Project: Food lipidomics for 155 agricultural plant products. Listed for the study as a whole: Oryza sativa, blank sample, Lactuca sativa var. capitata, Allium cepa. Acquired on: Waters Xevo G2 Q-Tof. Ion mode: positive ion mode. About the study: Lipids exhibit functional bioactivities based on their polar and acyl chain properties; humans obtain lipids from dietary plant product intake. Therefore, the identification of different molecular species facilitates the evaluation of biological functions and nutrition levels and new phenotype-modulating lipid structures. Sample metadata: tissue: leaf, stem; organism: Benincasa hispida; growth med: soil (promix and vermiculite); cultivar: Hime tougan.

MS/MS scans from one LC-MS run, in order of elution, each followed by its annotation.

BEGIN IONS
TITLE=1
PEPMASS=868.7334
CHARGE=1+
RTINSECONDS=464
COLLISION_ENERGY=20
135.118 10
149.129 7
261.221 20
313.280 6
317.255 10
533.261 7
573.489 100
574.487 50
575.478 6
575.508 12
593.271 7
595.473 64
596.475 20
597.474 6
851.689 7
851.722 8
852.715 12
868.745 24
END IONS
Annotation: Ion formula C55H98NO6+; adduct and structure open. Class: Glycerolipids. Estimated probability 1.00.

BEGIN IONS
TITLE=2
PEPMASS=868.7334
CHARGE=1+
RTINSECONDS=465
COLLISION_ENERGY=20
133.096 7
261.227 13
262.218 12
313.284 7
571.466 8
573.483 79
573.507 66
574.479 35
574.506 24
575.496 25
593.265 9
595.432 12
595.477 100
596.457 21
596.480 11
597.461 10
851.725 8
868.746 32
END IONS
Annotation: Ion formula C55H98NO6+; adduct and structure open. Estimated probability 0.99.

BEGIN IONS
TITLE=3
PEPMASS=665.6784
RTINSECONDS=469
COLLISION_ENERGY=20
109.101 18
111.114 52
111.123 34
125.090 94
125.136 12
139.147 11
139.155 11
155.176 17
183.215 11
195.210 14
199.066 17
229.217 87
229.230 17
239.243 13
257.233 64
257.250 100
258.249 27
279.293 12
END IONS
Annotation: Not annotated.

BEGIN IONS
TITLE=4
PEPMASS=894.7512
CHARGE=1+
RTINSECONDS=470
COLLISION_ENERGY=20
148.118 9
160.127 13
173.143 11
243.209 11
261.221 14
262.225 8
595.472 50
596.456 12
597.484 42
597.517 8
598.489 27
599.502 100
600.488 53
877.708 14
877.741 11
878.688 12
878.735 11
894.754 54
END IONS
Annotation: [M+NH4]+ of TG 54:7, C57H96O6 (rule-based lipid annotation).

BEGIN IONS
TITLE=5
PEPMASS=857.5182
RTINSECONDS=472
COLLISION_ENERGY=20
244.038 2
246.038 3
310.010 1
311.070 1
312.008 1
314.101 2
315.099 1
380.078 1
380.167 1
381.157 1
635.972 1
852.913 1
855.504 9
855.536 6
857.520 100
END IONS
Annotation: Unknown.

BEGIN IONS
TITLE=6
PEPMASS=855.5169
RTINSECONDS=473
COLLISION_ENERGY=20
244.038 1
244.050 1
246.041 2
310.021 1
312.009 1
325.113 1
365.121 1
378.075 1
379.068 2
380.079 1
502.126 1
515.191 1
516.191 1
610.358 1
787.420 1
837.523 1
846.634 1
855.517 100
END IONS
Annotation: Unknown.

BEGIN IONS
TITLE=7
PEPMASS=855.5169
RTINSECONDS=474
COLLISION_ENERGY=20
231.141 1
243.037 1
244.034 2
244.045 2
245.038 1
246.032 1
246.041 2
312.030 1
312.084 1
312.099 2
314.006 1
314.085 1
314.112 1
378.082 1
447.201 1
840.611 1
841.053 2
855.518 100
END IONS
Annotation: Unassigned.

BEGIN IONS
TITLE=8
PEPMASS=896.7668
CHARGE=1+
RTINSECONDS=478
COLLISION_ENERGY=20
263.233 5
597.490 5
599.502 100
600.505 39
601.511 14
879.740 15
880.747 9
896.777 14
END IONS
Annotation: [M+NH4]+ of TG 54:6, C57H98O6 (rule-based lipid annotation).

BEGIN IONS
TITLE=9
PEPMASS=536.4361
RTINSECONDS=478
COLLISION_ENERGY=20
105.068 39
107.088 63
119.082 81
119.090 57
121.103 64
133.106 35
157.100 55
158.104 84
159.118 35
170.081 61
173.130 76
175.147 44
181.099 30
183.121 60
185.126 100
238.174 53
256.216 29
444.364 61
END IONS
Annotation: Unknown.

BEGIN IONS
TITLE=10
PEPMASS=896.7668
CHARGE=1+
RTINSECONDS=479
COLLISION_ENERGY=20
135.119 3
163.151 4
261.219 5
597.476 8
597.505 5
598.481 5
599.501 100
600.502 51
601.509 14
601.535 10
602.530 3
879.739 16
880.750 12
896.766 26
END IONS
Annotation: Ion formula C57H102NO6+; adduct and structure open. Class: Glycerolipids. Estimated probability 1.00.

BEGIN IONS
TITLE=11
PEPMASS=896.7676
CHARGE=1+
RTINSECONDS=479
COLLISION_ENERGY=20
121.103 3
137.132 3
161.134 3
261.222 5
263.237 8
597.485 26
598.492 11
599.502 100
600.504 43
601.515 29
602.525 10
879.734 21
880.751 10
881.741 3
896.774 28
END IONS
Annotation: Ion formula C57H102NO6+; adduct and structure open. Class: Glycerolipids. Estimated probability 1.00.

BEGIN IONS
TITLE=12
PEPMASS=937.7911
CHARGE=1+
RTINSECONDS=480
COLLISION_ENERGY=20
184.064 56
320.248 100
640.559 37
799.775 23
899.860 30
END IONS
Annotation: Ion formula C59H105N2O6+; adduct and structure open. This ion alone may not settle the call. Estimated probability 0.95.

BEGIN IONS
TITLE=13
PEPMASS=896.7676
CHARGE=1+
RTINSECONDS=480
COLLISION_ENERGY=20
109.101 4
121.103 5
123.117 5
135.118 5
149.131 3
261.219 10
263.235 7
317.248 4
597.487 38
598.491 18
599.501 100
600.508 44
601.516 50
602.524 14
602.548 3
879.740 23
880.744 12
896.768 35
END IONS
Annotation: Level 3: TG 54:6 | C57H98O6 | [M+NH4]+.

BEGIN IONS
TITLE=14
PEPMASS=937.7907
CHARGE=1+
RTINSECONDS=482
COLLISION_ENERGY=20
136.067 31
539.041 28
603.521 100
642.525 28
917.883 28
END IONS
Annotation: Ion formula C59H105N2O6+; adduct and structure open. This ion alone may not settle the call. Estimated probability 0.98.

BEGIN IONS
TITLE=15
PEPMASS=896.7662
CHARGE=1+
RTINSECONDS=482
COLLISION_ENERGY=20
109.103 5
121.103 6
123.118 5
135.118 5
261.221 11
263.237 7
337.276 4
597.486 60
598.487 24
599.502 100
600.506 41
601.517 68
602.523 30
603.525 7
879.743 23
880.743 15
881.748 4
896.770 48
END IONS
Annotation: Ion formula C57H102NO6+; adduct and structure open. Class: Glycerolipids. Estimated probability 1.00.

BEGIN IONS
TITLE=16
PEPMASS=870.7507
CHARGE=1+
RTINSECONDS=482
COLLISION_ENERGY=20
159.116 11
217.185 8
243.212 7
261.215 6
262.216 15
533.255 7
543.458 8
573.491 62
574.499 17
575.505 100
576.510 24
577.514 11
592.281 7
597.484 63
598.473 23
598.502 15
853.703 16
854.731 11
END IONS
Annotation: Level 3: TG 52:5 | C55H96O6 | [M+NH4]+.

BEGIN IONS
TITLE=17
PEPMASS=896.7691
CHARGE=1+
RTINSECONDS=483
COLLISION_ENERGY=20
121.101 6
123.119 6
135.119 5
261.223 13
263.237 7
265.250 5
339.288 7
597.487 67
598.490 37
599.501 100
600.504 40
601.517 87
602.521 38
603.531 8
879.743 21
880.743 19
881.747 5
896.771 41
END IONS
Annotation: Level 3: TG 54:6 | C57H98O6 | [M+NH4]+. Sum composition; the individual chains are not resolved.

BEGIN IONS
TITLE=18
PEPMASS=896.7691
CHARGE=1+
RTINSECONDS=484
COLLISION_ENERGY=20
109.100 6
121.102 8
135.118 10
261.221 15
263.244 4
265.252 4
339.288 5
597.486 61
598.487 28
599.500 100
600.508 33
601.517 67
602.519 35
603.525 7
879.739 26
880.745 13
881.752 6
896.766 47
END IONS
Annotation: triacylglycerol; TG 54:6; C57H98O6; [M+NH4]+.

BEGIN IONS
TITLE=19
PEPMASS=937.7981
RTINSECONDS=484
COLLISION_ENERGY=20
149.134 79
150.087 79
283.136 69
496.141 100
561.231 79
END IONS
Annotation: Unknown.

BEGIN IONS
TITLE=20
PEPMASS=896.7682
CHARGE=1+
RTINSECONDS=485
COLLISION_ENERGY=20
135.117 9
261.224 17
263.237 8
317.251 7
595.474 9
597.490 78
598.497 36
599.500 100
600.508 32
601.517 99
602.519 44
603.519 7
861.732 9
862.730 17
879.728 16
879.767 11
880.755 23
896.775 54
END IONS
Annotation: Lipid: TG 54:6 (C57H98O6, [M+NH4]+).

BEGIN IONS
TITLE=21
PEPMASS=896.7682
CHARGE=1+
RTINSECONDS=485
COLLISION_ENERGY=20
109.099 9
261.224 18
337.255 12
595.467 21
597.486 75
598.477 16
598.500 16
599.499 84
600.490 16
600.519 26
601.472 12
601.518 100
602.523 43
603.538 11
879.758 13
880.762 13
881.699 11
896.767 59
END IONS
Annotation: Ion formula C57H102NO6+; adduct and structure open. Class: Glycerolipids. Estimated probability 0.99.

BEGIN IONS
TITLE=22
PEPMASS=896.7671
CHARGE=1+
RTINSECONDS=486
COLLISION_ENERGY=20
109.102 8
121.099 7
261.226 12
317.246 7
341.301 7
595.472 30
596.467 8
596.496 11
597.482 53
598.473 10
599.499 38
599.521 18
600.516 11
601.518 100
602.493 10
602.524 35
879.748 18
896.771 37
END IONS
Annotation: Level 3: TG 54:6 | C57H98O6 | [M+NH4]+. Sum composition; the individual chains are not resolved.

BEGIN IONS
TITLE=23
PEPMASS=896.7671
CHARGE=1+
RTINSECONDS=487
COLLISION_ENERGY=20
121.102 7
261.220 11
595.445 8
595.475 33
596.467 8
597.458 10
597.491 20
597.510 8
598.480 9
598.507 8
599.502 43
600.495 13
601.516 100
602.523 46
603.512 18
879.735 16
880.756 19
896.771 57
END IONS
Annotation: Lipid: TG 54:6 (C57H98O6, [M+NH4]+).

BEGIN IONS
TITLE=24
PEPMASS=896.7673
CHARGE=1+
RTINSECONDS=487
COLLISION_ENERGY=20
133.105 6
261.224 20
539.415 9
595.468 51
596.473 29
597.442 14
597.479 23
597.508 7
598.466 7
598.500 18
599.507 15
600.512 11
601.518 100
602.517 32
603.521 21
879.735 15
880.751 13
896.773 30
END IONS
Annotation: Ion formula C57H102NO6+; adduct and structure open. Estimated probability 0.99.

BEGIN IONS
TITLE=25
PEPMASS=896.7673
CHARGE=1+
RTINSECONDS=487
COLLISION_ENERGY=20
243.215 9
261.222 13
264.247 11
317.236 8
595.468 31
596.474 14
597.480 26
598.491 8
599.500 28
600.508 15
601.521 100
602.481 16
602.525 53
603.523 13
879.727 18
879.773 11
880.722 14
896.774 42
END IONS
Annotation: Lipid: TG 54:6 (C57H98O6, [M+NH4]+). Sum composition; the individual chains are not resolved.

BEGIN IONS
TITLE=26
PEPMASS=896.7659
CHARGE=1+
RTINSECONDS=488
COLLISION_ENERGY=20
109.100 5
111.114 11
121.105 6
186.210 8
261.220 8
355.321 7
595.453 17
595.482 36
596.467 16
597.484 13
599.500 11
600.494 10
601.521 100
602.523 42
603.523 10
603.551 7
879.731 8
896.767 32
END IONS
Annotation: Ion formula C57H102NO6+; adduct and structure open. Estimated probability 0.97.

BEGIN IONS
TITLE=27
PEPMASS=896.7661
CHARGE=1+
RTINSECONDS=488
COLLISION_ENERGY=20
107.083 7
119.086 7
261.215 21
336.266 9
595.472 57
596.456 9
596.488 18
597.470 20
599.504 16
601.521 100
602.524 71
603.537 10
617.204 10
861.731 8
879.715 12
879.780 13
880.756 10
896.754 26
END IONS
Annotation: Level 3: TG 54:6 | C57H98O6 | [M+NH4]+.

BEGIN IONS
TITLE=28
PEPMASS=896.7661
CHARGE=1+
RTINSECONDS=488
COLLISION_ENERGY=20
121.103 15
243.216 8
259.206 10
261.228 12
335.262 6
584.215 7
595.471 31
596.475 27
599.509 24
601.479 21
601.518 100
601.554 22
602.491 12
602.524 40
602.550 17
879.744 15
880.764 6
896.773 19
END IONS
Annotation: Ion formula C57H102NO6+; adduct and structure open. Estimated probability 0.97.

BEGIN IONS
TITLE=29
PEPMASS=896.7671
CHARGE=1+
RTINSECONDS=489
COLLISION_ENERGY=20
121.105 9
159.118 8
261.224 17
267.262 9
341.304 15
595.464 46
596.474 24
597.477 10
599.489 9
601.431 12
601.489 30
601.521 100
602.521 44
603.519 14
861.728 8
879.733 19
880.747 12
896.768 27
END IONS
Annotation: Ion formula C57H102NO6+; adduct and structure open. Estimated probability 0.96.
